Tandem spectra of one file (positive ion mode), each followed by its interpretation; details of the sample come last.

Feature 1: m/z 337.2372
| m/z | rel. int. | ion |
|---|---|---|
| 64.9777 | 31 |  |
| 109.1011 | 23 | C8H13+ |
| 145.1012 | 45 | C11H13+ |
| 147.1166 | 75 | C11H15+ |
| 157.1001 | 29 | C12H13+ |
| 175.1117 | 69 | C12H15O+ |
| 283.2054 | 24 | C20H27O+ (loss of 3 H2O) |
| 337.2374 | 100 | precursor |
Assignment: The ion is C20H33O4+. Estimated probability 0.99. Elutes at 281 s.

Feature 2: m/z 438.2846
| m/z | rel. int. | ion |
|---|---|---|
| 69.0701 | 98 | C5H9+ |
| 95.0855 | 34 | C7H11+ |
| 107.0854 | 35 | C8H11+ |
| 109.1011 | 100 | C8H13+ |
| 119.0854 | 78 | C9H11+ |
| 121.1012 | 38 | C9H13+ |
| 133.1011 | 60 | C10H13+ |
| 145.1010 | 61 | C11H13+ |
| 147.1166 | 33 | C11H15+ |
| 157.1010 | 82 | C12H13+ |
| 159.1168 | 43 | C12H15+ |
| 171.1165 | 59 | C13H15+ |
| 173.0961 | 36 | C12H13O+ |
| 173.1323 | 40 | C13H17+ |
| 175.1115 | 38 | C12H15O+ |
| 185.1324 | 38 | C14H17+ |
| 197.1326 | 35 | C15H17+ |
| 199.1481 | 56 | C15H19+ |
| 209.1321 | 38 | C16H17+ |
| 227.1429 | 43 | C16H19O+ |
| 255.2105 | 38 | C19H27+ |
| 283.2054 | 84 |  |
Assignment: Ion C24H40NO6+, likely [M+NH4]+ of C24H36O6; structure open. Estimated probability 0.99. Elutes at 371 s.

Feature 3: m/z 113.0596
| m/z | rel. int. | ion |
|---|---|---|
| 51.9147 | 1 |  |
| 54.0022 | 1 |  |
| 55.0183 | 100 | C3H3O+ (loss of C3H6O) |
| 58.0656 | 8 |  |
| 69.0448 | 2 |  |
| 71.9295 | 7 |  |
| 71.9404 | 17 |  |
| 72.9374 | 3 |  |
| 85.0758 | 2 |  |
| 89.9511 | 2 |  |
| 90.9475 | 3 |  |
| 95.0492 | 2 |  |
| 96.0808 | 3 |  |
| 113.0596 | 14 | precursor |
Assignment: The ion is C6H9O2+. Estimated probability 0.99. Elutes at 314 s.

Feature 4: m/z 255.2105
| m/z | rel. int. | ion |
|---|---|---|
| 69.0701 | 11 | C5H9+ |
| 83.0855 | 6 | C6H11+ |
| 95.0852 | 7 | C7H11+ |
| 105.0697 | 5 | C8H9+ |
| 107.0854 | 8 | C8H11+ |
| 109.1010 | 5 | C8H13+ |
| 119.0854 | 15 | C9H11+ |
| 133.1010 | 9 | C10H13+ |
| 135.1158 | 5 | C10H15+ |
| 143.0857 | 8 | C11H11+ |
| 145.1010 | 18 | C11H13+ |
| 147.1164 | 7 | C11H15+ |
| 157.1005 | 21 | C12H13+ (loss of C7H14) |
| 159.1161 | 8 | C12H15+ (loss of C7H12) |
| 166.0894 | 4 |  |
| 171.1165 | 23 | C13H15+ (loss of C6H12) |
| 173.1322 | 8 | C13H17+ (loss of C6H10) |
| 185.1320 | 24 | C14H17+ (loss of C5H10) |
| 199.1475 | 31 | C15H19+ (loss of C4H8) |
| 212.1552 | 4 | C16H20+• |
| 213.1635 | 13 | C16H21+ (loss of C3H6) |
| 255.2106 | 100 | precursor |
Assignment: The ion is C19H27+. Estimated probability 0.99. Elutes at 371 s.

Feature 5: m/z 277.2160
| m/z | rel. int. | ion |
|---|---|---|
| 57.0703 | 8 | C4H9+ |
| 67.0546 | 20 | C5H7+ |
| 69.0701 | 14 | C5H9+ |
| 79.0544 | 41 | C6H7+ |
| 81.0700 | 26 | C6H9+ |
| 83.0854 | 10 | C6H11+ |
| 91.0541 | 12 | C7H7+ |
| 93.0698 | 100 | C7H9+ |
| 95.0855 | 27 | C7H11+ |
| 105.0699 | 11 | C8H9+ |
| 107.0854 | 65 | C8H11+ |
| 109.1010 | 17 | C8H13+ |
| 119.0855 | 14 | C9H11+ |
| 121.1010 | 61 | C9H13+ |
| 133.1010 | 19 | C10H13+ |
| 135.1167 | 65 | C10H15+ |
| 145.1007 | 9 | C11H13+ |
| 149.1324 | 38 | C11H17+ |
| 161.1327 | 7 | C12H17+ |
| 163.1488 | 8 | C12H19+ |
| 235.1686 | 8 | C15H23O2+ (loss of C3H6) |
| 277.2158 | 85 | precursor |
Assignment: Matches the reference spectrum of FA 18:3;O: C18H30O3, ion [M+H-H2O]+. Class: fatty acid. Elutes at 362 s.

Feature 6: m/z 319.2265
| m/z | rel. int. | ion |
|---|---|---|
| 69.0701 | 59 | C5H9+ |
| 81.0699 | 17 | C6H9+ |
| 83.0491 | 13 | C5H7O+ |
| 95.0856 | 16 | C7H11+ |
| 97.1011 | 25 | C7H13+ |
| 107.0854 | 13 | C8H11+ |
| 109.1009 | 21 | C8H13+ |
| 119.0854 | 17 | C9H11+ |
| 125.0964 | 17 | C8H13O+ |
| 133.1011 | 13 | C10H13+ |
| 145.1011 | 94 | C11H13+ |
| 147.1163 | 69 | C11H15+ |
| 157.1010 | 25 | C12H13+ |
| 159.1163 | 15 | C12H15+ |
| 163.1113 | 18 | C11H15O+ |
| 175.1116 | 47 | C12H15O+ |
| 177.1276 | 14 | C12H17O+ |
| 187.1477 | 13 | C14H19+ |
| 193.1216 | 20 |  |
| 283.2055 | 13 | C20H27O+ (loss of 2 H2O) |
| 301.2150 | 21 | C20H29O2+ (loss of H2O) |
| 319.2260 | 100 | precursor |
Assignment: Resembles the [M+H]+ spectrum of FA 18:4;O (m/z 293.2111); the precursor differs by +C2H2. That gives C20H30O3 ([M+H]+). The link is tentative. Elutes at 343 s.

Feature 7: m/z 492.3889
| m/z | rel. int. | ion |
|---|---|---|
| 57.0703 | 16 | C4H9+ |
| 69.0701 | 43 | C5H9+ |
| 71.0857 | 6 | C5H11+ |
| 81.0699 | 13 | C6H9+ |
| 83.0856 | 21 | C6H11+ |
| 89.0597 | 89 |  |
| 93.0696 | 21 | C7H9+ |
| 95.0855 | 25 | C7H11+ |
| 97.1010 | 8 | C7H13+ |
| 107.0855 | 100 | C8H11+ |
| 109.1010 | 58 | C8H13+ |
| 121.1012 | 99 | C9H13+ |
| 123.1168 | 25 | C9H15+ |
| 133.0857 | 53 |  |
| 135.1166 | 42 | C10H15+ |
| 149.1323 | 34 | C11H17+ |
| 151.0962 | 54 | C6H15O4+ |
| 163.1479 | 81 | C12H19+ |
| 177.1630 | 9 | C13H21+ |
| 195.1226 | 46 | C8H19O5+ |
| 219.2101 | 60 | C16H27+ |
| 239.1486 | 49 | C10H23O6+ |
Assignment: Ion C26H54NO7+, likely [M+NH4]+ of C26H50O7; structure open. Estimated probability 0.93. Elutes at 372 s.

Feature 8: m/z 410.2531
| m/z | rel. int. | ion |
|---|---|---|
| 69.0701 | 15 | C5H9+ |
| 81.0699 | 92 | C6H9+ |
| 95.0855 | 11 | C7H11+ |
| 99.0803 | 100 | C6H11O+ |
| 107.0854 | 14 | C8H11+ |
| 109.1011 | 30 | C8H13+ |
| 119.0855 | 34 | C9H11+ |
| 121.1008 | 11 | C9H13+ |
| 123.0800 | 11 | C8H11O+ |
| 133.1006 | 18 | C10H13+ |
| 137.0959 | 13 | C9H13O+ |
| 145.1010 | 21 | C11H13+ |
| 151.1117 | 23 | C10H15O+ |
| 159.1164 | 18 | C12H15+ |
| 161.0959 | 48 | C11H13O+ |
| 161.1320 | 10 | C12H17+ |
| 163.1114 | 14 | C11H15O+ |
| 171.1167 | 19 | C13H15+ |
| 173.1324 | 20 | C13H17+ |
| 179.1062 | 27 | C11H15O2+ |
| 189.1270 | 16 | C13H17O+ |
| 201.1264 | 11 | C14H17O+ |
Assignment: Ion C22H36NO6+, likely [M+NH4]+ of C22H32O6; structure open. Estimated probability 0.95. Elutes at 321 s.

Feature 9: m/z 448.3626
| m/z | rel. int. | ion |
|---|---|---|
| 57.0702 | 11 | C4H9+ |
| 69.0701 | 23 | C5H9+ |
| 71.0858 | 6 | C5H11+ |
| 81.0699 | 14 | C6H9+ |
| 83.0856 | 13 | C6H11+ |
| 89.0597 | 55 |  |
| 93.0697 | 8 | C7H9+ |
| 95.0853 | 20 | C7H11+ |
| 97.1014 | 7 | C7H13+ |
| 107.0855 | 56 | C8H11+ |
| 109.1010 | 34 | C8H13+ |
| 121.1010 | 60 | C9H13+ |
| 123.1167 | 10 | C9H15+ |
| 133.0860 | 30 |  |
| 135.1166 | 28 | C10H15+ |
| 137.1321 | 7 | C10H17+ |
| 149.1324 | 16 | C11H17+ |
| 151.0966 | 12 | C6H15O4+ |
| 163.1479 | 51 | C12H19+ |
| 177.1123 | 9 |  |
| 195.1224 | 100 | C8H19O5+ |
| 219.2102 | 24 | C16H27+ |
Assignment: Ion C24H50NO6+, likely [M+NH4]+ of C24H46O6; structure open. Estimated probability 0.97. Elutes at 372 s.

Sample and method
Source given for the study: environmental samples
MS platform: Q Exactive
Study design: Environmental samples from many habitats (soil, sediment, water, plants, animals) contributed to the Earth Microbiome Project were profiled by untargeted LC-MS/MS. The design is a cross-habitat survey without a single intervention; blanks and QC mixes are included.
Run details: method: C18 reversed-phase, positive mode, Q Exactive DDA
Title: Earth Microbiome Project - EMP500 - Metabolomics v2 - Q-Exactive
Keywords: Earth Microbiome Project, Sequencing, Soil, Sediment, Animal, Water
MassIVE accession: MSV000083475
